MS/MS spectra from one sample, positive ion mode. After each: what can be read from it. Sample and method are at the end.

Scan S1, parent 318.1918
# +++, above 50% of base peak
99.044 [C5H7O2+]
# ++, 15-50%
97.065 [C6H9O+],157.087 [C8H13O3+],115.076 [C6H11O2+]
# +, below 15%
101.060 [C5H9O2+],113.060 [C6H9O2+],318.196,123.081 [C8H11O+],141.092 [C8H13O2+],169.087 [C9H13O3+],111.081 [C7H11O+],111.044 [C6H7O2+],95.086 [C7H11+],125.060 [C7H9O2+],137.097,203.092,109.065,165.091
Annotation?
Composition C15H28NO6+; not identified further. Retention time: 512 s.

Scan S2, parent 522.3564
# +++, above 50% of base peak
184.074 [C5H15NO4P+]
# ++, 15-50%
104.107 [C5H14NO+],522.358 [C26H53NO7P+ precursor]
# +, below 15%
504.347 [C26H51NO6P+],339.291
Annotation?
lysophosphatidylcholine; LPC 18:1; C26H52NO7P; [M+H]+. Retention time: 464 s.

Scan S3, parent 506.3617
# +++, above 50% of base peak
506.363 [C26H53NO6P+ precursor]
# ++, 15-50%
447.290 [C23H44O6P+]
# +, below 15%
163.016 [C5H8O4P+],448.293,125.001 [C2H6O4P+],181.027 [C5H10O5P+],184.074 [C5H15NO4P+],311.296
Annotation?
C26H52NO6P, seen as [M+H]+: LPC O-18:2. Double-bond position and branching are not determined. Class: ether lysophosphatidylcholine. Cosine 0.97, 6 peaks. Retention time: 546 s.

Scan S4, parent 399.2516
# +++, above 50% of base peak
199.074 [C6H16O5P+]
# ++, 15-50%
299.163 [C12H28O6P+],143.011 [C2H8O5P+]
# +, below 15%
101.096 [C6H13O+],98.984 [H4O4P+],125.000 [C2H6O4P+],243.100 [C8H20O6P+],296.296
Identity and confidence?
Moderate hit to Tri(butoxyethyl)phosphate, CCCCOCCOP(=O)(OCCOCCCC)OCCOCCCC; C18H39O7P as [M+H]+. The formula is firmer than the structure. (Organic acids and derivatives > Organic phosphoric acids and derivatives). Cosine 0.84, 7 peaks. Retention time: 421 s.

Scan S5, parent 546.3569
# +++, above 50% of base peak
184.074 [C5H15NO4P+]
# ++, 15-50%
104.107 [C5H14NO+],546.358 [C28H53NO7P+ precursor]
# +, below 15%
528.347 [C28H51NO6P+]
Identity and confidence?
Level 3: LPC 20:3 | C28H52NO7P | [M+H]+. Retention time: 432 s.

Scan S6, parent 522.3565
# +++, above 50% of base peak
184.074 [C5H15NO4P+]
# ++, 15-50%
104.107 [C5H14NO+],522.357 [C26H53NO7P+ precursor]
# +, below 15%
504.347 [C26H51NO6P+],339.290
Annotation?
Fragments are those of a lysophosphatidylcholine. Mass fits LPC 18:1, C26H52NO7P, as [M+H]+. Retention time: 485 s.

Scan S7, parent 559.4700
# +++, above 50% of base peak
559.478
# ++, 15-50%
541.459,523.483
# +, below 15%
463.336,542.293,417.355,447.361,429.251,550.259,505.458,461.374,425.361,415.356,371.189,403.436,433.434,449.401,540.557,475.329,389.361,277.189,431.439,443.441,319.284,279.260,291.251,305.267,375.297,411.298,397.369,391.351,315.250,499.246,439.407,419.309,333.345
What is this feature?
No annotation. Retention time: 532 s.

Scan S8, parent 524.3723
# +++, above 50% of base peak
184.074 [C5H15NO4P+]
# ++, 15-50%
104.107 [C5H14NO+],524.373 [C26H55NO7P+ precursor]
# +, below 15%
506.362 [C26H53NO6P+],341.306,258.111
Identity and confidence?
Fragments are those of a lysophosphatidylcholine. Mass fits LPC 18:0, C26H54NO7P, as [M+H]+. Retention time: 545 s.

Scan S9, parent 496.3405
# +++, above 50% of base peak
184.074 [C5H15NO4P+]
# ++, 15-50%
104.107 [C5H14NO+],496.342 [C24H51NO7P+ precursor]
# +, below 15%
478.331 [C24H49NO6P+],313.275 [C19H37O3+],258.111
Which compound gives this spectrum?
[M+H]+ of LPC 16:0, C24H50NO7P (rule-based lipid annotation). Retention time: 452 s.

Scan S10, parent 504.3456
# +++, above 50% of base peak
504.347 [C26H51NO6P+ precursor]
# ++, 15-50%
445.273 [C23H42O6P+]
# +, below 15%
163.016 [C5H8O4P+],125.000 [C2H6O4P+],181.027 [C5H10O5P+],446.278,184.074 [C5H15NO4P+],265.254 [C18H33O+],309.281 [C20H37O2+],166.063
What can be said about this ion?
Composition C26H51NO6P+; not identified further. Class: Glycerophospholipids. Retention time: 469 s.

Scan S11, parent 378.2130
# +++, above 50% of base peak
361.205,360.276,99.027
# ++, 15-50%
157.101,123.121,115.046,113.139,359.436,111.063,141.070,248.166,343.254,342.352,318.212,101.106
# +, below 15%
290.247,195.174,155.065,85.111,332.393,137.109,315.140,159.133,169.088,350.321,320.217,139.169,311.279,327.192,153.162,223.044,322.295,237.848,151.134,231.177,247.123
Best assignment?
Not annotated. Retention time: 559 s.

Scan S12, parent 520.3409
# +++, above 50% of base peak
184.074 [C5H15NO4P+]
# ++, 15-50%
104.107 [C5H14NO+],520.341 [C26H51NO7P+ precursor]
# +, below 15%
502.331 [C26H49NO6P+]
What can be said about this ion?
LPC 18:2, C26H50NO7P, [M+H]+; lysophosphatidylcholine by its class-specific fragments. The chain is known only by its carbons and double bonds. Retention time: 426 s.

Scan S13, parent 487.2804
# +++, above 50% of base peak
487.281 [C23H45NaO7P+ precursor]
# ++, 15-50%
146.982 [C2H5NaO4P+],341.306 [C21H41O3+]
# +, below 15%
443.255,176.993
Which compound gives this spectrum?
Likely formula C23H45O7P ([M+Na]+, ion C23H45NaO7P+). Class: Glycerophospholipids. Retention time: 549 s.
Ranked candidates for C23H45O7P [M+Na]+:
  CCCCCCCCCCCCCCCCCC(=O)OCC(O)COP1(=O)OCCO1 (in silico) 0.19
  none of these 0.81

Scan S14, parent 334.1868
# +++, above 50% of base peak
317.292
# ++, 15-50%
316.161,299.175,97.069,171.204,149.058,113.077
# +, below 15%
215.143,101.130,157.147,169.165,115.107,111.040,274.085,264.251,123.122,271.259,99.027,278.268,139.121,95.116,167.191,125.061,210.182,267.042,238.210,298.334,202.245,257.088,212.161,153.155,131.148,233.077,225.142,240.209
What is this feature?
Unknown. Retention time: 652 s.

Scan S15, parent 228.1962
# +++, above 50% of base peak
175.149 [C13H19+],210.186 [C13H24NO+],228.196 [C13H26NO2+ precursor],193.159 [C13H21O+],109.101 [C8H13+]
# ++, 15-50%
95.086 [C7H11+],211.170 [C13H23O2+],97.101 [C7H13+],133.102 [C10H13+]
# +, below 15%
151.149 [C11H19+],119.086 [C9H11+],137.097,147.117 [C11H15+],111.081 [C7H11O+],123.117 [C9H15+],149.133 [C11H17+],121.102 [C9H13+],135.117 [C10H15+],93.070 [C7H9+],129.091 [C7H13O2+],123.081 [C8H11O+],151.112 [C10H15O+],141.091 [C8H13O2+],97.065 [C6H9O+],111.117 [C8H15+],107.086,165.164,125.096,155.107,105.070,115.075
What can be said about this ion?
Composition C13H26NO2+; not identified further. Class: Fatty Acyls. Retention time: 624 s.

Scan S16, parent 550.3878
# +++, above 50% of base peak
184.074 [C5H15NO4P+]
# ++, 15-50%
104.107 [C5H14NO+],550.389 [C28H57NO7P+ precursor]
# +, below 15%
532.378 [C28H55NO6P+],258.111
Which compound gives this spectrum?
[M+H]+ of LPC 20:1, C28H56NO7P (rule-based lipid annotation). Double-bond position and branching are not determined. Retention time: 558 s.

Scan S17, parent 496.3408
# +++, above 50% of base peak
184.074 [C5H15NO4P+]
# ++, 15-50%
104.107 [C5H14NO+],496.342 [C24H51NO7P+ precursor]
# +, below 15%
478.331 [C24H49NO6P+],313.275
What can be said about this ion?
LPC 16:0, C24H50NO7P, [M+H]+; lysophosphatidylcholine by its class-specific fragments. Retention time: 473 s.

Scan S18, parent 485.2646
# +++, above 50% of base peak
485.266 [C23H43NaO7P+ precursor]
# ++, 15-50%
146.982 [C2H5NaO4P+]
# +, below 15%
339.290 [C21H39O3+],441.239 [C21H39NaO6P+],263.133,261.117,361.273
What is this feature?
Likely formula C23H43O7P ([M+Na]+, ion C23H43NaO7P+). Class: Glycerophospholipids. Retention time: 470 s.
Ranked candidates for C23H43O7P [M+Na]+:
  CCCCCCCCC=CCCCCCCCC(=O)OCC(O)COP1(=O)OCCO1 (in silico) 0.17
  C=COP(=O)(O)OCC(O)COC(=O)CCCCCCCC=CCCCCCCCC (in silico) 0.03
  none of these 0.80

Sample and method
Species: Homo sapiens
MS platform: LTQ Velos ETD
Clinical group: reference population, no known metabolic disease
Method: LC-MS/MS lipidomics positive mode
Material: blood plasma
Study: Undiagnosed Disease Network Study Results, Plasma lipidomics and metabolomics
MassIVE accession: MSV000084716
